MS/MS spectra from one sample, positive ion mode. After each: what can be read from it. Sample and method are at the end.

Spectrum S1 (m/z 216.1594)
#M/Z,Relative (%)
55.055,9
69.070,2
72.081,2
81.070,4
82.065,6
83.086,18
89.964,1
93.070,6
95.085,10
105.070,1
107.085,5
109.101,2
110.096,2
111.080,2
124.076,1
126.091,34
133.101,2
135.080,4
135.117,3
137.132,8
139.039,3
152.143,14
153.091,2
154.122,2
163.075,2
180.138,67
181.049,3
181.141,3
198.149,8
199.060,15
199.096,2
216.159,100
Ion formula C11H22NO3+; adduct and structure open. Estimated probability 1.00. Retention time: 2.6 min.
Peaks:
- 55.055 C4H7+
- 81.070 C6H9+
- 82.065 C5H8N+
- 83.086 C6H11+
- 93.070 C7H9+
- 95.085 C7H11+
- 107.085 C8H11+
- 126.091 C7H12NO+ (C4H10O2 lost)
- 135.080 C9H11O+ (C2H11NO2 lost)
- 135.117 C10H15+ (CH7NO3 lost)
- 137.132 C10H17+ (CH5NO3 lost)
- 152.143 C10H18N+ (CH2O2 + H2O lost)
- 180.138 C11H18NO+ (2 H2O lost)
- 198.149 C11H20NO2+ (H2O lost)
- 216.159 C11H22NO3+ precursor

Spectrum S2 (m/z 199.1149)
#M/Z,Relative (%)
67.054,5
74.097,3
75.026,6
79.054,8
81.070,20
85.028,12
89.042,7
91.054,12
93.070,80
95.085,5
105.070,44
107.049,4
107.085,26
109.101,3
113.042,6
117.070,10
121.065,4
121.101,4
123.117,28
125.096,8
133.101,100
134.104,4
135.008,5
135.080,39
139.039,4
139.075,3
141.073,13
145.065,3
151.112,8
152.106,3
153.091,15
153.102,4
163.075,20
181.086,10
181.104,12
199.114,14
Ion formula C11H19OS+; adduct and structure open. Estimated probability 0.98. Retention time: 2.7 min.
Peaks:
- 67.054 C5H7+
- 75.026 C3H7S+
- 79.054 C6H7+
- 81.070 C6H9+
- 89.042 C4H9S+
- 91.054 C7H7+
- 93.070 C7H9+
- 95.085 C7H11+
- 105.070 C8H9+ (C3H10OS lost)
- 107.049 C7H7O+ (C4H12S lost)
- 107.085 C8H11+ (C3H8OS lost)
- 113.042 C6H9S+ (C5H10O lost)
- 117.070 C9H9+ (C2H10OS lost)
- 121.065 C8H9O+ (C3H10S lost)
- 123.117 C9H15+ (C2H4OS lost)
- 125.096 C8H13O+ (C3H6S lost)
- 133.101 C10H13+ (CH6OS lost)
- 135.080 C9H11O+ (C2H8S lost)
- 141.073 C8H13S+ (C3H6O lost)
- 151.112 C10H15O+ (CH4S lost)
- 181.104 C11H17S+ (H2O lost)
- 199.114 C11H19OS+ precursor

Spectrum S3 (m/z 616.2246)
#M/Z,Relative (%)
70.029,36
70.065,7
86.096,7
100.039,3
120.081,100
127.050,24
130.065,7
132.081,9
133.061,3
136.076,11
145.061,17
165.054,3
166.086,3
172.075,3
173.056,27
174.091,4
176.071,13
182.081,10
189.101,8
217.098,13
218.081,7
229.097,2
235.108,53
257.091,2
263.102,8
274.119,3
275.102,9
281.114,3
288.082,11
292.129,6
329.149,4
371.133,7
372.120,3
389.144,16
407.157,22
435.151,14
Ion C28H34N5O11+, likely [M+H]+ of C28H33N5O11; structure open. Estimated probability 1.00. Retention time: 2.7 min.
Peaks:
- 70.029 C3H4NO+
- 70.065 C4H8N+
- 86.096 C5H12N+
- 120.081 C8H10N+
- 127.050 C5H7N2O2+
- 130.065 C9H8N+
- 132.081 C9H10N+
- 136.076 C8H10NO+
- 145.061 C5H9N2O3+
- 173.056 C6H9N2O4+
- 176.071 C10H10NO2+
- 182.081 C9H12NO3+
- 189.101 C11H13N2O+
- 217.098 C12H13N2O2+
- 218.081 C12H12NO3+
- 235.108 C12H15N2O3+
- 263.102 C13H15N2O4+
- 275.102 C14H15N2O4+
- 292.129 C14H18N3O4+
- 389.144 C17H25O10+
- 407.157 C18H23N4O7+
- 435.151 C19H23N4O8+
Chance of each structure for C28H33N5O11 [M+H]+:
- NC(CC(=O)O)C(=O)NCC(=O)NC(CC(=O)O)C(=O)NC(Cc1ccccc1)C(=O)NC(Cc1ccc(O)cc1)C(=O)O (in silico) (21%)
- not listed (79%)

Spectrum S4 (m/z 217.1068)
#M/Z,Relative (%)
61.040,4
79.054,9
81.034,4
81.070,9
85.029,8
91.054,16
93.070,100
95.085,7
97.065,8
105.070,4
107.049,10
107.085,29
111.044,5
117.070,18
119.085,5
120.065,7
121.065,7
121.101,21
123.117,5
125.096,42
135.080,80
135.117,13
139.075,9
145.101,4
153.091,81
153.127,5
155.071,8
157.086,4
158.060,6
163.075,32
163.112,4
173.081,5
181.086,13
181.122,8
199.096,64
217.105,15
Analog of Alyxialactone (CC1C(O)CC2C(CO)C(=O)OCC12); mass difference +15.9949, +O. (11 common, 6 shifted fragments) So [M+H]+ of C10H16O5. The link is tentative. Retention time: 2.7 min.
Peaks:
- 79.054 C6H7+
- 81.070 C6H9+
- 91.054 C7H7+
- 93.070 C7H9+
- 95.085 C7H11+
- 97.065 C6H9O+
- 105.070 C8H9+
- 107.049 C7H7O+
- 107.085 C8H11+
- 117.070 C9H9+
- 119.085 C9H11+ (CH6O5 lost)
- 121.065 C8H9O+ (C2H8O4 lost)
- 121.101 C9H13+ (CH4O5 lost)
- 125.096 C8H13O+ (C2H4O4 lost)
- 135.080 C9H11O+ (CH6O4 lost)
- 139.075 C8H11O2+ (C2H6O3 lost)
- 153.091 C9H13O2+ (CH2O2 + H2O lost)
- 163.075 C10H11O2+ (3 H2O lost)
- 181.086 C10H13O3+ (2 H2O lost)
- 199.096 C10H15O4+ (H2O lost)
- 217.105 C10H17O5+ precursor

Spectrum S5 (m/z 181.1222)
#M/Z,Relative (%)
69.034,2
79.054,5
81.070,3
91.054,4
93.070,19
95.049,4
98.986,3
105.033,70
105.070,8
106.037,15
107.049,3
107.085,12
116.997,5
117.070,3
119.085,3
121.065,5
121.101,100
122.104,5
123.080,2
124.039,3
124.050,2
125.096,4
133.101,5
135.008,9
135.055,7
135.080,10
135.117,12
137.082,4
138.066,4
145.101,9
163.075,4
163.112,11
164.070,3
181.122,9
Ion formula C11H17O2+; adduct and structure open. Estimated probability 1.00. Retention time: 2.7 min.
Peaks:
- 79.054 C6H7+
- 91.054 C7H7+ (C4H10O2 lost)
- 93.070 C7H9+ (C4H8O2 lost)
- 95.049 C6H7O+ (C5H10O lost)
- 105.070 C8H9+ (C3H8O2 lost)
- 107.085 C8H11+ (C3H6O2 lost)
- 121.065 C8H9O+ (C3H8O lost)
- 121.101 C9H13+ (C2H4O2 lost)
- 125.096 C8H13O+ (C3H4O lost)
- 133.101 C10H13+ (CH4O2 lost)
- 135.080 C9H11O+ (C2H6O lost)
- 135.117 C10H15+ (CH2O2 lost)
- 145.101 C11H13+ (2 H2O lost)
- 163.112 C11H15O+ (H2O lost)
- 181.122 C11H17O2+ precursor

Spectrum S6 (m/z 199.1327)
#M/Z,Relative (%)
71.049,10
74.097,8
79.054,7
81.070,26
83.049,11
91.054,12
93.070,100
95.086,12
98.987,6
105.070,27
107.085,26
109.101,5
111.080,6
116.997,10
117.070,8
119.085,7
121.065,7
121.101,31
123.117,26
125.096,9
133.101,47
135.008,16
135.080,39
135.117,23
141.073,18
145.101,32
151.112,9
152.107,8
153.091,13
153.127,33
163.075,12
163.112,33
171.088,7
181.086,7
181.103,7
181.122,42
Ion formula C11H19O3+; adduct and structure open. Estimated probability 1.00. Retention time: 2.7 min.
Peaks:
- 71.049 C4H7O+
- 79.054 C6H7+
- 81.070 C6H9+
- 83.049 C5H7O+
- 91.054 C7H7+
- 93.070 C7H9+
- 95.086 C7H11+
- 105.070 C8H9+ (C3H10O3 lost)
- 107.085 C8H11+ (C3H8O3 lost)
- 109.101 C8H13+ (C3H6O3 lost)
- 111.080 C7H11O+ (C4H8O2 lost)
- 117.070 C9H9+ (C2H10O3 lost)
- 119.085 C9H11+ (C2H8O3 lost)
- 121.065 C8H9O+ (C3H10O2 lost)
- 121.101 C9H13+ (C2H6O3 lost)
- 123.117 C9H15+ (C2H4O3 lost)
- 125.096 C8H13O+ (C3H6O2 lost)
- 133.101 C10H13+ (CH6O3 lost)
- 135.080 C9H11O+ (C2H8O2 lost)
- 135.117 C10H15+ (CH2O2 + H2O lost)
- 145.101 C11H13+ (3 H2O lost)
- 151.112 C10H15O+ (CH4O2 lost)
- 153.091 C9H13O2+ (C2H6O lost)
- 153.127 C10H17O+ (CH2O2 lost)
- 163.112 C11H15O+ (2 H2O lost)
- 181.122 C11H17O2+ (H2O lost)

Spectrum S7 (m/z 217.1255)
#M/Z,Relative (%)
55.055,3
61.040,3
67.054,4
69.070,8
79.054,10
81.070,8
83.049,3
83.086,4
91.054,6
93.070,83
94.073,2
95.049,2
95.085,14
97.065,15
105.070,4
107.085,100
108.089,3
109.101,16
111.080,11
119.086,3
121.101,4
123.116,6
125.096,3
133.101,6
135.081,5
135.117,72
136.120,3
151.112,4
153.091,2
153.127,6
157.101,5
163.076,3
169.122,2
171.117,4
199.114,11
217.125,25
Ion formula C11H21O2S+; adduct and structure open. Estimated probability 0.91. Retention time: 2.8 min.
Peaks:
- 67.054 C5H7+
- 69.070 C5H9+
- 79.054 C6H7+
- 81.070 C6H9+
- 91.054 C7H7+
- 93.070 C7H9+
- 95.085 C7H11+
- 97.065 C6H9O+
- 105.070 C8H9+
- 107.085 C8H11+
- 109.101 C8H13+
- 111.080 C7H11O+
- 121.101 C9H13+ (C2H8O2S lost)
- 123.116 C9H15+ (C2H6O2S lost)
- 133.101 C10H13+ (CH8O2S lost)
- 135.081 C9H11O+ (C2H10OS lost)
- 135.117 C10H15+ (CH6O2S lost)
- 153.127 C10H17O+ (CH4OS lost)
- 217.125 C11H21O2S+ precursor

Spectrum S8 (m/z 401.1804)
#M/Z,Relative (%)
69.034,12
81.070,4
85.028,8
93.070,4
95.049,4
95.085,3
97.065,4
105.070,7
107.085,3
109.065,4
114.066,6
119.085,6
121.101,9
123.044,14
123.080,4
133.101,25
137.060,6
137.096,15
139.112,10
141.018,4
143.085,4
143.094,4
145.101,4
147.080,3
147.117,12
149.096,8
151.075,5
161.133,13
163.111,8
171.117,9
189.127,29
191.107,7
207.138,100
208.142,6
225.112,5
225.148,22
Ion C19H29O9+, likely [M+H]+ of C19H28O9; structure open. Estimated probability 0.94. Retention time: 2.8 min.
Peaks:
- 69.034 C4H5O+
- 85.028 C4H5O2+
- 97.065 C6H9O+
- 105.070 C8H9+
- 109.065 C7H9O+
- 119.085 C9H11+
- 121.101 C9H13+
- 123.044 C7H7O2+
- 123.080 C8H11O+
- 133.101 C10H13+
- 137.060 C8H9O2+
- 137.096 C9H13O+
- 139.112 C9H15O+
- 141.018 C6H5O4+
- 147.117 C11H15+
- 149.096 C10H13O+
- 151.075 C9H11O2+
- 161.133 C12H17+
- 163.111 C11H15O+
- 171.117 C13H15+
- 189.127 C13H17O+
- 191.107 C12H15O2+
- 207.138 C13H19O2+
- 225.112 C12H17O4+
- 225.148 C13H21O3+

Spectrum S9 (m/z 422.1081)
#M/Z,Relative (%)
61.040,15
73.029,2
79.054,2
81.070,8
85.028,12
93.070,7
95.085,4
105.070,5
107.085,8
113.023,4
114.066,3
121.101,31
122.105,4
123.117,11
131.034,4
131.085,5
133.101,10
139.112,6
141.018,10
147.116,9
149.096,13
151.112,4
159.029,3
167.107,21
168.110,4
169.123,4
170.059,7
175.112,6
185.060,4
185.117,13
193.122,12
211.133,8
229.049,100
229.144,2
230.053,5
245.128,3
Level 4: C19H16O10 | [M+NH4]+. Retention time: 2.8 min.
Peaks:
- 81.070 C6H9+
- 85.028 C4H5O2+
- 93.070 C7H9+
- 105.070 C8H9+
- 107.085 C8H11+
- 121.101 C9H13+
- 123.117 C9H15+
- 131.085 C10H11+
- 133.101 C10H13+
- 139.112 C9H15O+
- 141.018 C6H5O4+
- 147.116 C11H15+
- 149.096 C10H13O+
- 167.107 C10H15O2+
- 170.059 C11H8NO+
- 175.112 C12H15O+
- 185.060 C12H9O2+
- 229.049 C13H9O4+

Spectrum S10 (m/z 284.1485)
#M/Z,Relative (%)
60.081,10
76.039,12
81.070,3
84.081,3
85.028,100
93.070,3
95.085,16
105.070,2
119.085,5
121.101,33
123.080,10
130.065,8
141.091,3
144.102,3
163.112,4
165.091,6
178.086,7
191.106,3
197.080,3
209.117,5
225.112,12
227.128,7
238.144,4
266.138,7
Ion C14H22NO5+, likely [M+H]+ of C14H21NO5; structure open. Estimated probability 0.84. Retention time: 2.9 min.
Peaks:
- 60.081 C3H10N+
- 76.039 C2H6NO2+
- 85.028 C4H5O2+
- 95.085 C7H11+
- 119.085 C9H11+
- 121.101 C9H13+
- 123.080 C8H11O+
- 130.065 C9H8N+
- 165.091 C10H13O2+
- 178.086 C10H12NO2+
- 209.117 C12H17O3+ (C2H5NO2 lost)
- 225.112 C12H17O4+ (C2H5NO lost)
- 227.128 C12H19O4+ (C2H3NO lost)
- 238.144 C13H20NO3+ (CH2O2 lost)
- 266.138 C14H20NO4+ (H2O lost)
Chance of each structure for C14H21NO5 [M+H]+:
- C[N+](C)(C)CC(CC(=O)[O-])OC(=O)CCc1ccco1 (in silico) (14%)
- not listed (86%)

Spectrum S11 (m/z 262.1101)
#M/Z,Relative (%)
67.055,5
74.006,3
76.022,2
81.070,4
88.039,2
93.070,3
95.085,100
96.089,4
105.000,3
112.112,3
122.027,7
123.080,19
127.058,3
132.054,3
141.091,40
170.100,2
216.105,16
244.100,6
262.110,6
Ion C11H20NO4S+, likely [M+H]+ of C11H19NO4S; structure open. Estimated probability 0.95. Retention time: 2.9 min.
Peaks:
- 67.055 C5H7+
- 81.070 C6H9+
- 95.085 C7H11+
- 122.027 C3H8NO2S+
- 123.080 C8H11O+
- 141.091 C8H13O2+
- 216.105 C10H18NO2S+ (CH2O2 lost)
- 244.100 C11H18NO3S+ (H2O lost)
- 262.110 C11H20NO4S+ precursor

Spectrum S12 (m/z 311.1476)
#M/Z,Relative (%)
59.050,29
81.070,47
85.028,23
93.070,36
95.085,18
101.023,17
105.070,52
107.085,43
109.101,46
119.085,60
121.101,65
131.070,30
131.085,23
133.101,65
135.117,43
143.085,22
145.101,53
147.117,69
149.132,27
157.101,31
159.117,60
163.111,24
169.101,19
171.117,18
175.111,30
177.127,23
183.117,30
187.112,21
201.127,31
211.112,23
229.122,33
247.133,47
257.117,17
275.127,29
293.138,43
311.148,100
C16H23O6+ fits the precursor and fragments; [M+H]+ of C16H22O6. Structure not assigned. Retention time: 2.9 min.
Peaks:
- 59.050 C3H7O+
- 81.070 C6H9+
- 85.028 C4H5O2+
- 93.070 C7H9+
- 95.085 C7H11+
- 101.023 C4H5O3+
- 105.070 C8H9+
- 107.085 C8H11+
- 109.101 C8H13+
- 119.085 C9H11+
- 121.101 C9H13+
- 131.070 C6H11O3+
- 131.085 C10H11+
- 133.101 C10H13+
- 135.117 C10H15+
- 143.085 C11H11+
- 145.101 C11H13+
- 147.117 C11H15+
- 149.132 C11H17+
- 157.101 C12H13+
- 159.117 C12H15+
- 163.111 C11H15O+
- 169.101 C13H13+
- 171.117 C13H15+
- 175.111 C12H15O+
- 177.127 C12H17O+
- 183.117 C14H15+
- 187.112 C13H15O+
- 201.127 C14H17O+
- 211.112 C15H15O+
- 229.122 C15H17O2+ (CH6O4 lost)
- 247.133 C15H19O3+ (CH2O2 + H2O lost)
- 257.117 C16H17O3+ (3 H2O lost)
- 275.127 C16H19O4+ (2 H2O lost)
- 293.138 C16H21O5+ (H2O lost)
- 311.148 C16H23O6+ precursor

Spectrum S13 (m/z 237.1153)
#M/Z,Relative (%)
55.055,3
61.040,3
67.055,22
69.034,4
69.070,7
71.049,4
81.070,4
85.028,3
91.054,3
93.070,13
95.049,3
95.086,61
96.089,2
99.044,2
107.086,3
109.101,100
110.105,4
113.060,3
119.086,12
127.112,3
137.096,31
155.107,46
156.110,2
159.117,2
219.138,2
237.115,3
Ion C10H21O4S+, likely [M+H]+ of C10H20O4S; structure open. Estimated probability 0.93. Retention time: 3.0 min.
Peaks:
- 67.055 C5H7+
- 69.034 C4H5O+
- 69.070 C5H9+
- 81.070 C6H9+
- 93.070 C7H9+
- 95.086 C7H11+
- 109.101 C8H13+
- 119.086 C9H11+
- 137.096 C9H13O+
- 155.107 C9H15O2+ (CH6O2S lost)
- 237.115 C10H21O4S+ precursor
Chance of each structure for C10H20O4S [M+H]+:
- C[S+]([O-])CCCCCCC(O)CC(=O)O (in silico) (7%)
- C[S+]([O-])CCCCCC(O)CCC(=O)O (in silico) (4%)
- not listed (89%)

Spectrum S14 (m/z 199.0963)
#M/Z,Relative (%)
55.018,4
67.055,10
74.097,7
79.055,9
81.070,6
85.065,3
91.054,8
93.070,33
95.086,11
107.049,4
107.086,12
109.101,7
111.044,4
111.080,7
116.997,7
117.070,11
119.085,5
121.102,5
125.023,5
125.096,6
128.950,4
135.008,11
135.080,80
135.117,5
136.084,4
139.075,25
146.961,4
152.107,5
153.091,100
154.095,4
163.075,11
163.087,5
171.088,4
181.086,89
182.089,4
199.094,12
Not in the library, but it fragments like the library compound (CC(C(=O)O)=C1CCC2(C)CCC(O)C(C)C2C1=O) offset by -68.0626 = -C5H8. 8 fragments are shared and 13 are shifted. Likely C10H14O4, observed as [M+H]+. The link is tentative. Retention time: 3.0 min.
Peaks:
- 55.018 C3H3O+
- 67.055 C5H7+
- 79.055 C6H7+
- 81.070 C6H9+
- 91.054 C7H7+
- 93.070 C7H9+
- 95.086 C7H11+
- 107.049 C7H7O+ (C3H8O3 lost)
- 107.086 C8H11+ (C2H4O4 lost)
- 109.101 C8H13+ (C2H2O4 lost)
- 111.080 C7H11O+ (C3H4O3 lost)
- 117.070 C9H9+ (CH6O4 lost)
- 119.085 C9H11+ (CH4O4 lost)
- 121.102 C9H13+ (CH2O4 lost)
- 125.096 C8H13O+ (C2H2O3 lost)
- 135.080 C9H11O+ (CH2O2 + H2O lost)
- 139.075 C8H11O2+ (C2H4O2 lost)
- 153.091 C9H13O2+ (CH2O2 lost)
- 163.075 C10H11O2+ (2 H2O lost)
- 181.086 C10H13O3+ (H2O lost)
- 199.094 C10H15O4+ precursor

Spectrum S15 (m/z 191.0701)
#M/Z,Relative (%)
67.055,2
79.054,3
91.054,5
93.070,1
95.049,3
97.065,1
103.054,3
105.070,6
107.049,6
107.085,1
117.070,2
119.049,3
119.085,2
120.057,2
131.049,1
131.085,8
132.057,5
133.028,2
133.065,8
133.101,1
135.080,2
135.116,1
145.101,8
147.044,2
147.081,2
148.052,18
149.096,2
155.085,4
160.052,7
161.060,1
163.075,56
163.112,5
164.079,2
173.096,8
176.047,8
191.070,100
Ion formula C11H11O3+; adduct and structure open. Estimated probability 1.00. Retention time: 3.0 min.
Peaks:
- 79.054 C6H7+
- 91.054 C7H7+
- 95.049 C6H7O+ (C5H4O2 lost)
- 103.054 C8H7+ (C3H4O3 lost)
- 105.070 C8H9+ (C3H2O3 lost)
- 107.049 C7H7O+ (C4H4O2 lost)
- 119.049 C8H7O+ (C3H4O2 lost)
- 133.065 C9H9O+ (C2H2O2 lost)
- 148.052 C9H8O2+•
- 160.052 C10H8O2+•
- 163.075 C10H11O2+ (CO lost)
- 176.047 C10H8O3+•
- 191.070 C11H11O3+ precursor

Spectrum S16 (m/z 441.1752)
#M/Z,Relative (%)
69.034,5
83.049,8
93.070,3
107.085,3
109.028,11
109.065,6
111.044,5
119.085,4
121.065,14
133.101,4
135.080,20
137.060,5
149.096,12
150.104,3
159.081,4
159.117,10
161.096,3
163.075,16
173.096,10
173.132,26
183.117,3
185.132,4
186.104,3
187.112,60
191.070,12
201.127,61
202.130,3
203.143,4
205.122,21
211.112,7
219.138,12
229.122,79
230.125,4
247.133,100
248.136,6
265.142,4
Ion C21H29O10+, likely [M+H]+ of C21H28O10; structure open. Estimated probability 0.98. Retention time: 3.0 min.
Peaks:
- 69.034 C4H5O+
- 83.049 C5H7O+
- 109.028 C6H5O2+
- 109.065 C7H9O+
- 111.044 C6H7O2+
- 119.085 C9H11+
- 121.065 C8H9O+
- 135.080 C9H11O+
- 137.060 C8H9O2+
- 149.096 C10H13O+
- 159.117 C12H15+
- 163.075 C10H11O2+
- 173.096 C12H13O+
- 173.132 C13H17+
- 185.132 C14H17+
- 187.112 C13H15O+
- 191.070 C11H11O3+
- 201.127 C14H17O+
- 203.143 C14H19O+
- 205.122 C13H17O2+
- 211.112 C15H15O+
- 219.138 C14H19O2+
- 229.122 C15H17O2+
- 247.133 C15H19O3+

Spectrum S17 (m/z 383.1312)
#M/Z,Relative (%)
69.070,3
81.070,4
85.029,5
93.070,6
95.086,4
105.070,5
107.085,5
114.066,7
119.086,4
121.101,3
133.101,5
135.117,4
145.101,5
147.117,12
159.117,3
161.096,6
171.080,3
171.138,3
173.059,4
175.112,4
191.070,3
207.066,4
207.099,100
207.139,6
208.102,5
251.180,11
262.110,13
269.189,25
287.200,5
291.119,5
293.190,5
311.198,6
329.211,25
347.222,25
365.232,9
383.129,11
Ion C16H24NaO9+, likely [M+Na]+ of C16H24O9; structure open. Estimated probability 0.93. Retention time: 3.0 min.
Peaks:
- 85.029 C4H5O2+
- 93.070 C7H9+
- 95.086 C7H11+
- 105.070 C8H9+
- 107.085 C8H11+
- 133.101 C10H13+
- 145.101 C11H13+
- 147.117 C11H15+
- 161.096 C11H13O+
- 175.112 C12H15O+
- 207.099 C10H16NaO3+
- 291.119 C14H20NaO5+ (C2H4O4 lost)
- 383.129 C16H24NaO9+ precursor

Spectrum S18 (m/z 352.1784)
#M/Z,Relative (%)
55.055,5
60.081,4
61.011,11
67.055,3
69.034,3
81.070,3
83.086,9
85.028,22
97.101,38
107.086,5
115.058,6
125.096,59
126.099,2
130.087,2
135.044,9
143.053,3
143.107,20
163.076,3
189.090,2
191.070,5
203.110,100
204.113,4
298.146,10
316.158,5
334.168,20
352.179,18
Formula C15H29NO6S ([M+H]+), rings plus double bonds: 2. No structure assigned. Retention time: 3.3 min.
Peaks:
- 55.055 C4H7+
- 61.011 C2H5S+
- 83.086 C6H11+
- 85.028 C4H5O2+
- 97.101 C7H13+
- 107.086 C8H11+
- 115.058 C6H11S+
- 125.096 C8H13O+
- 135.044 C8H7O2+
- 143.107 C8H15O2+
- 191.070 C11H11O3+
- 203.110 C10H19O2S+
- 298.146 C15H24NO3S+ (3 H2O lost)
- 316.158 C15H26NO4S+ (2 H2O lost)
- 334.168 C15H28NO5S+ (H2O lost)
- 352.179 C15H30NO6S+ precursor

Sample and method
Organism: Homo sapiens
Acquired on: Q Exactive
Preparation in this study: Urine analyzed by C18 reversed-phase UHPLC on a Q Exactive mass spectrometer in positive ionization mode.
Clinical group: healthy
Material: urine
Method: C18 RP-UHPLC positive mode, Q Exactive
Project: SEED Grants - - Urine
Keywords: GNPS, Urine, SEED Grants, Metabolomics
Repository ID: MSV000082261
